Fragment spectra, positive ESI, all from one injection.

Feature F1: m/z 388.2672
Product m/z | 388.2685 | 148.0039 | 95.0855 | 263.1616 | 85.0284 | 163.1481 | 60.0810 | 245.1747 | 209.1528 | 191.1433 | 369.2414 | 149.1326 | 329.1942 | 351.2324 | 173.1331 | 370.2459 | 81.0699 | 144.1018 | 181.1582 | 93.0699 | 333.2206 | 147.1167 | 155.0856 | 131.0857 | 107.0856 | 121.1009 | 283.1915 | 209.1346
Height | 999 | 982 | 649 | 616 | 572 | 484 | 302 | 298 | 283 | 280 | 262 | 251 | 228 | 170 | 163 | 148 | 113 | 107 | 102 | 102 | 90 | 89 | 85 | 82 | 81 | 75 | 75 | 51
annotation | precursor | - | C7H11+ | - | C4H5O2+ | C12H19+ | C3H10N+ | C13H25O4+ (loss of C7H13NO2) | C13H21O2+ (loss of C7H17NO4) | C13H19O+ (loss of C7H19NO5) | - | C11H17+ | - | - | C13H17+ | - | C6H9+ | C7H14NO2+ | C12H21O+ | C7H9+ | - | C11H15+ | C12H11+ | C10H11+ | C8H11+ | C9H13+ | - | -
Best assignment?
[M+H]+ of CAR 13:1;O2, C20H37NO6 (rule-based lipid annotation). Retention time: 260 s.

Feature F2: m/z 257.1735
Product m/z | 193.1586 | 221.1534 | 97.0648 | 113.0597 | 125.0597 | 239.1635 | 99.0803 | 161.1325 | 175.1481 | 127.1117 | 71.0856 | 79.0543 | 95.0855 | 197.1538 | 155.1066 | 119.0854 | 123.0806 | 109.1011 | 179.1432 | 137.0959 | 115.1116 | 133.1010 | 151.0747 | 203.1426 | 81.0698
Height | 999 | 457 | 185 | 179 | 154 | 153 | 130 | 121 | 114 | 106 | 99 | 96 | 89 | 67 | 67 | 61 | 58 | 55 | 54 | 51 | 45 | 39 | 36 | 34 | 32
annotation | C13H21O+ (loss of CH2O2 + H2O) | C14H21O2+ (loss of 2 H2O) | C6H9O+ (loss of C8H16O3) | C6H9O2+ (loss of C8H16O2) | C7H9O2+ (loss of C7H16O2) | C14H23O3+ (loss of H2O) | C6H11O+ (loss of C8H14O3) | C12H17+ (loss of C2H8O4) | C13H19+ (loss of CH6O4) | C8H15O+ (loss of C6H10O3) | C5H11+ (loss of C9H14O4) | C6H7+ (loss of C8H18O4) | C7H11+ (loss of C7H14O4) | C12H21O2+ (loss of C2H4O2) | C9H15O2+ (loss of C5H10O2) | C9H11+ (loss of C5H14O4) | C8H11O+ (loss of C6H14O3) | C8H13+ (loss of C6H12O4) | C12H19O+ (loss of C2H6O3) | C9H13O+ (loss of C5H12O3) | C7H15O+ (loss of C7H10O3) | - | - | - | -
What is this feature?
The ion is C14H25O4+. (p = 1.00). Retention time: 265 s.

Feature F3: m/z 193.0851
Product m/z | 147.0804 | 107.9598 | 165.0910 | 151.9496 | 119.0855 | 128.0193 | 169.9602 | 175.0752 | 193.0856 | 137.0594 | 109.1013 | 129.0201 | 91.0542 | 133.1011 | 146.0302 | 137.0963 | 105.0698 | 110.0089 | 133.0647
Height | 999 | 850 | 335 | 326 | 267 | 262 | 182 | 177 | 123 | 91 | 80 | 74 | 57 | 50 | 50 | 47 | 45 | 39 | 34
annotation | C10H11O+ (loss of CH2O2) | - | C10H13O2+ (loss of CO) | - | C9H11+ (loss of C2H2O3) | - | - | C11H11O2+ (loss of H2O) | precursor | C8H9O2+ (loss of C3H4O) | C8H13+ (loss of C3O3) | - | C7H7+ (loss of C4H6O3) | - | - | C9H13O+ (loss of C2O2) | C8H9+ (loss of C3H4O3) | - | -
Which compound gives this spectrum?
The ion is C11H13O3+. (p = 1.00). Retention time: 261 s.

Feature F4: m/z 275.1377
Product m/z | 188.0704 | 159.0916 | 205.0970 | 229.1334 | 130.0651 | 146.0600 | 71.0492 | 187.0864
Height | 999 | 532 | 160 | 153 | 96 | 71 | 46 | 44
annotation | C11H10NO2+ (loss of C4H9NO) | C10H11N2+ (loss of C5H8O3) | C11H13N2O2+ (loss of C4H6O) | C14H17N2O+ (loss of CH2O2) | C9H8N+ (loss of C6H11NO3) | C9H8NO+ (loss of C6H11NO2) | C4H7O+ | C11H11N2O+ (loss of C4H8O2)
Annotation?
Ion C15H19N2O3+, likely [M+H]+ of C15H18N2O3; structure open. Class: Carboxylic acids and derivatives. (p = 1.00). Retention time: 262 s.
Chance of each structure for C15H18N2O3 [M+H]+: 3-(1H-indol-3-yl)-2-(2-methylpropanamido)propanoic acid, CC(C)C(=O)NC(Cc1c[nH]c2ccccc12)C(=O)O: 0.07; C4:0 N-Acyl Tryptophan, CCCC(=O)NC(Cc1c[nH]c2ccccc12)C(=O)O (in silico): 0.05; something else: 0.88

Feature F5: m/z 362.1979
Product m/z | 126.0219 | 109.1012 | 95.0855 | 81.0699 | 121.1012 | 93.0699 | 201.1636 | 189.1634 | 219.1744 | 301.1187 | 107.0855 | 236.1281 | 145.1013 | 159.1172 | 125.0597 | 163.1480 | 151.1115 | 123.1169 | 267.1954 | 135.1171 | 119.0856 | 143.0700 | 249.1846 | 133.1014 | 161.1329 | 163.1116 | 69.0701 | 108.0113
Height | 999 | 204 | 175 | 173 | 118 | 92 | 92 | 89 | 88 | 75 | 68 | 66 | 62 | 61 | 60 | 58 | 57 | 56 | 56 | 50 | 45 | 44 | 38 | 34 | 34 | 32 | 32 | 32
annotation | C2H8NO3S+ | C8H13+ | C7H11+ | C6H9+ | C9H13+ | C7H9+ | C15H21+ (loss of C2H11NO5S) | C14H21+ (loss of C3H11NO5S) | C15H23O+ (loss of C2H9NO4S) | - | C8H11+ | - | C11H13+ | C12H15+ | C7H9O2+ | C12H19+ (loss of C5H13NO5S) | C10H15O+ | C9H15+ | C16H27O3+ (loss of CH5NO2S) | C10H15+ | C9H11+ | C7H11O3+ | - | - | - | - | - | -
What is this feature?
Level 4: C17H31NO5S | [M+H]+. Retention time: 264 s.

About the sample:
Species: Panthera tigris
Mass spectrometer: Q Exactive
Extract: 50% methanol
Material: feces
Method: LC-MS/MS, Q Exactive, DDA
Title: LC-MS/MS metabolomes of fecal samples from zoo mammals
Tags: Feces
